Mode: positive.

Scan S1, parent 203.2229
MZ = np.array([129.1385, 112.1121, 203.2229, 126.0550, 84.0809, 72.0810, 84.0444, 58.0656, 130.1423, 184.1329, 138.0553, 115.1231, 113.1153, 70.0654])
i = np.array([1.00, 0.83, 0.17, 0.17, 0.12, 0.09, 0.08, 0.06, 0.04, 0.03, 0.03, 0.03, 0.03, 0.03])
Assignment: Putatively Spermine (C10H26N4, [M+H]+): NCCCNCCCCNCCCN. (Organonitrogen compounds). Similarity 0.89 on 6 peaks. tR 6.2 min.
Fragment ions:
m/z 58.0656 C3H8N+
m/z 70.0654 C4H8N+
m/z 72.0810 C4H10N+
m/z 84.0809 C5H10N+
m/z 129.1385 C7H17N2+ (piece *CCCCNCCCN)
m/z 203.2229 C10H27N4+ (precursor)

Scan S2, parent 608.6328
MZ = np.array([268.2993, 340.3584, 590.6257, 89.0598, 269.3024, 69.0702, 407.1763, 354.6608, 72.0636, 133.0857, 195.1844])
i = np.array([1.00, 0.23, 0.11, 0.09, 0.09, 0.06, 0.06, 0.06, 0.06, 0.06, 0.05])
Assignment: Ion C40H82NO2+, likely [M+H]+ of C40H81NO2; structure open. (p = 0.81). tR 3.8 min.
Fragment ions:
m/z 69.0702 C5H9+
m/z 268.2993 C18H38N+
m/z 340.3584 C22H46NO+
m/z 590.6257 C40H80NO+ (loss of H2O)
Ranked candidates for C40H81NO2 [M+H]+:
30% N-[(2S,3R)-3-hydroxyoctadecan-2-yl]docosanamide, CCCCCCCCCCCCCCCCCCCCCC(=O)NC(C)C(O)CCCCCCCCCCCCCCC
70% other

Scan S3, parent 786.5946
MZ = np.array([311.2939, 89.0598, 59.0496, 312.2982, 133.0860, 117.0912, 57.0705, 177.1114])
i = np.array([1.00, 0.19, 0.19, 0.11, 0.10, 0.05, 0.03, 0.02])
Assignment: Ion C40H84NO13+, likely [M+NH4]+ of C40H80O13; structure open. Likely class: Fatty Acyls. (p = 0.94). tR 2.9 min.
Fragment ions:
m/z 59.0496 C3H7O+
m/z 89.0598 C4H9O2+
m/z 117.0912 C6H13O2+
m/z 133.0860 C6H13O3+
m/z 311.2939 C20H39O2+
Ranked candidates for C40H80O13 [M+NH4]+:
54% CCCCCCCCCCCCCCCCCC(=O)OCCOCCOCCOCCOCCOCCOCCOCCOCCOCCOCCO
46% other

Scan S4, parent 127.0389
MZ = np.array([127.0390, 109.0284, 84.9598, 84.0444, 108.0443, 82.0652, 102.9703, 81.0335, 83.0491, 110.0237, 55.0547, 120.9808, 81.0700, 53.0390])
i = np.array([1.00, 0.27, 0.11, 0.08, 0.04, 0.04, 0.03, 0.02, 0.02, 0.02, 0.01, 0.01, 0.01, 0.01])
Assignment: Composition C6H7O3+; not identified further. (p = 0.93). tR 6.0 min.
Fragment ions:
m/z 53.0390 C4H5+ (loss of C2H2O3)
m/z 55.0547 C4H7+ (loss of C2O3)
m/z 81.0335 C5H5O+ (loss of CH2O2)
m/z 83.0491 C5H7O+ (loss of CO2)
m/z 109.0284 C6H5O2+ (loss of H2O)
m/z 127.0390 C6H7O3+ (precursor)

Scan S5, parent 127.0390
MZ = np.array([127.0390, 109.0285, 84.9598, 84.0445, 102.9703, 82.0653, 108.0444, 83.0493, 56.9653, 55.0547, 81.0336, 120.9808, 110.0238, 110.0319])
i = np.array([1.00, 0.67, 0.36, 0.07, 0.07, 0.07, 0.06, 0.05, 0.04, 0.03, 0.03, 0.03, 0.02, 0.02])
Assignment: Composition C6H7O3+; not identified further. (p = 1.00). tR 2.4 min.
Fragment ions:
m/z 55.0547 C4H7+ (loss of C2O3)
m/z 81.0336 C5H5O+ (loss of CH2O2)
m/z 83.0493 C5H7O+ (loss of CO2)
m/z 109.0285 C6H5O2+ (loss of H2O)
m/z 127.0390 C6H7O3+ (precursor)

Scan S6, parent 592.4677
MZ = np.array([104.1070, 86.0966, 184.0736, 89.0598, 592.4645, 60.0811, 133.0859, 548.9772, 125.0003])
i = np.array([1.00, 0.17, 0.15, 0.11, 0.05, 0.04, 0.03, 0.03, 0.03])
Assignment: Lipid LPC O-24:1 (C32H66NO6P, [M+H]+); chains and positions are not fixed. (p = 0.95). tR 6.1 min.
Fragment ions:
m/z 86.0966 C5H12N+
m/z 104.1070 C5H14NO+
m/z 184.0736 C5H15NO4P+
m/z 592.4645 C32H67NO6P+ (precursor)

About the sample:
Mass spectrometer: Q Exactive
Study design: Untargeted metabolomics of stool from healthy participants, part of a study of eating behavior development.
Method: C18 RP-UHPLC, Q Exactive, positive mode
Run type: blank
Study: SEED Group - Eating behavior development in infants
